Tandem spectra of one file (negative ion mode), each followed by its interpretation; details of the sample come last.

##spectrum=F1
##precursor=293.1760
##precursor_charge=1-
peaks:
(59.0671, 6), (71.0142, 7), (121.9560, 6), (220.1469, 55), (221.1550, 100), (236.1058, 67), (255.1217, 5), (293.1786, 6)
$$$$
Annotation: Formula only (level 4): ion C17H25O4-; adduct uncertain. RT = 5.4 min Collision energy 77.
Peaks:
m/z 71.0142 C3H3O2-
m/z 220.1469 C14H20O2-•
m/z 221.1550 C14H21O2-
m/z 236.1058 C13H16O4-•
m/z 293.1786 C17H25O4- precursor

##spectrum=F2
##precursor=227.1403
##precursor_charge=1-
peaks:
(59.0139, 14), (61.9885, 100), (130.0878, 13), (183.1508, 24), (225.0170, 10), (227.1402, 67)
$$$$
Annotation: Composition C11H19N2O3-; not identified further. RT = 5.5 min Collision energy 77.
Peaks:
m/z 59.0139 C2H3O2-
m/z 130.0878 C6H12NO2-
m/z 183.1508 C10H19N2O-
m/z 227.1402 C11H19N2O3- precursor

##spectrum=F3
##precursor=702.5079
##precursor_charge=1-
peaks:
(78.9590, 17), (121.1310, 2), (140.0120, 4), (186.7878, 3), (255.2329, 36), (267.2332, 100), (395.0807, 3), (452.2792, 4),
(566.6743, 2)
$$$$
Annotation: [M-H]- of PE 16:0_17:1, C38H74NO8P (rule-based lipid annotation). RT = 5.5 min Collision energy 77.
Peaks:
m/z 78.9590 O3P-
m/z 140.0120 C2H7NO4P-
m/z 255.2329 C16H31O2-
m/z 267.2332 C17H31O2-

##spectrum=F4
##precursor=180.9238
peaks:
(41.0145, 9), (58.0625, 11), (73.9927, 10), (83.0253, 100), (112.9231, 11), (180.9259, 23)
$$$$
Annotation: No annotation. RT = 5.7 min Collision energy 77.

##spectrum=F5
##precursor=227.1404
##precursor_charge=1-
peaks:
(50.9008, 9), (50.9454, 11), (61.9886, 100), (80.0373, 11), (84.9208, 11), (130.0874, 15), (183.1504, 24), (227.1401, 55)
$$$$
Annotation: Composition C11H19N2O3-; not identified further. RT = 5.5 min Collision energy 77.
Peaks:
m/z 80.0373 C4H4N2-•
m/z 130.0874 C6H12NO2-
m/z 183.1504 C10H19N2O-
m/z 227.1401 C11H19N2O3- precursor

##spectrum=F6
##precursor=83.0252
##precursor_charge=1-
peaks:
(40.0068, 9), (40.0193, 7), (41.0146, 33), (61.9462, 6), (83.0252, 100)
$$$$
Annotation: Ion C3H3N2O-, likely [M-H]- of C3H4N2O; structure open. RT = 5.5 min Collision energy 77.
Peaks:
m/z 40.0193 C2H2N-
m/z 83.0252 C3H3N2O- precursor
Ranked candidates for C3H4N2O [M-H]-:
N-cyanoacetamide, CC(=O)NC#N 24%
other 76%

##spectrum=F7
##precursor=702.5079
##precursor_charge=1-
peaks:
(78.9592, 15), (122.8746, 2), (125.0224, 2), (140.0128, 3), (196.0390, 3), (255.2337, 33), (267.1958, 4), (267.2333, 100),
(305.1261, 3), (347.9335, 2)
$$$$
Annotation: [M-H]- of PE 16:0_17:1, C38H74NO8P (rule-based lipid annotation). RT = 5.7 min Collision energy 77.
Peaks:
m/z 78.9592 O3P-
m/z 255.2337 C16H31O2-
m/z 267.2333 C17H31O2-

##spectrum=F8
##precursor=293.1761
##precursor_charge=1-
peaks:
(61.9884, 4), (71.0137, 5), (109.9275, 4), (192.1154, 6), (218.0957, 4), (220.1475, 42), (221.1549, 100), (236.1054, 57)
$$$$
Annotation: Unknown. RT = 5.7 min Collision energy 77.

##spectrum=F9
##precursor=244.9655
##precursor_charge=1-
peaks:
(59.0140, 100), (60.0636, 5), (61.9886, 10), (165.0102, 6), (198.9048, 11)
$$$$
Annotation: No annotation. RT = 5.5 min Collision energy 77.

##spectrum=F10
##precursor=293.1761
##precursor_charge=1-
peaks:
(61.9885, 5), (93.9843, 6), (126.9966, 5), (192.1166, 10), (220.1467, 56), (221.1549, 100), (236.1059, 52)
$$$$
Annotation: No confident match or formula. RT = 5.6 min Collision energy 77.

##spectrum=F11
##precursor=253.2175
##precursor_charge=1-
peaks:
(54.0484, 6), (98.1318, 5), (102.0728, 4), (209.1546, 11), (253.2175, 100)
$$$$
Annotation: Composition C16H29O2-; not identified further. May be an in-source fragment. RT = 5.6 min Collision energy 77.
Peaks:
m/z 209.1546 C13H21O2-
m/z 253.2175 C16H29O2- precursor

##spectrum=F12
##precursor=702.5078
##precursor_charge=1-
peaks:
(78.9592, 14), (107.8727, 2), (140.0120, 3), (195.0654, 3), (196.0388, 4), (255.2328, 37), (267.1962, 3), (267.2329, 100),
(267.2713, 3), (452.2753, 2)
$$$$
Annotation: Head-group and chain ions give phosphatidylethanolamine: PE 16:0_17:1, C38H74NO8P, [M-H]-. RT = 5.4 min Collision energy 77.
Peaks:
m/z 78.9592 O3P-
m/z 255.2328 C16H31O2-
m/z 267.2329 C17H31O2-

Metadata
Species: Escherichia coli
Instrument: Thermo Orbitrap Exploris 240
Preparation in this study: Cells quenched, chloroform/methanol/water extraction with freeze-thaw, methanol precipitation, HILIC (Z-HILIC) Vanquish UHPLC on Orbitrap Exploris 240, positive and negative ESI, data-dependent MS/MS.
This injection: material: bacterial cell pellet; time: 4 h; dose: 4x MIC; strain: clinical isolate
Data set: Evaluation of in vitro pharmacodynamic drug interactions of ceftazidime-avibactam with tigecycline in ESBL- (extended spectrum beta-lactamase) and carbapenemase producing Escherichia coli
